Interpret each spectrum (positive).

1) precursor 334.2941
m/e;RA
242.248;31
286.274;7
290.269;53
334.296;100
Composition C18H40NO4+; not identified further. Class: Organonitrogen compounds. Estimated probability 0.90. Retention 0.7 min.
Assigned peaks: 242.248 C15H32NO+ | 286.274 C17H36NO2+ | 290.269 C16H36NO3+ | 334.296 C18H40NO4+ precursor

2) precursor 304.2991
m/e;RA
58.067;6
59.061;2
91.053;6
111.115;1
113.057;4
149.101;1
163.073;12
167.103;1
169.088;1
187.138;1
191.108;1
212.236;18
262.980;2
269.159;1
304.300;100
Composition C21H38N+; not identified further. Estimated probability 0.99. Retention 0.9 min.
Assigned peaks: 91.053 C7H7+ | 212.236 C14H30N+ | 304.300 C21H38N+ precursor

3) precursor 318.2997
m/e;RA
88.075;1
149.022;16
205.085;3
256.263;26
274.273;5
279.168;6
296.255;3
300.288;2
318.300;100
Composition C18H40NO3+; not identified further. Class: Organonitrogen compounds. Estimated probability 0.97. Retention 1.0 min.
Assigned peaks: 88.075 C4H10NO+ | 256.263 C16H34NO+ | 274.273 C16H36NO2+ | 300.288 C18H38NO2+ | 318.300 C18H40NO3+ precursor
Chance of each structure for C18H40NO3 [M]+: dodecyl-tris(1-hydroxyethyl)azanium, CCCCCCCCCCCC[N+](C(C)O)(C(C)O)C(C)O 0.49 | dodecyl-tris(2-hydroxyethyl)azanium, CCCCCCCCCCCC[N+](CCO)(CCO)CCO 0.15 | something else 0.36

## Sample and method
Source: Mus musculus
Run type: standard
Method: QTOF positive mode
Material: lipid standards
Project: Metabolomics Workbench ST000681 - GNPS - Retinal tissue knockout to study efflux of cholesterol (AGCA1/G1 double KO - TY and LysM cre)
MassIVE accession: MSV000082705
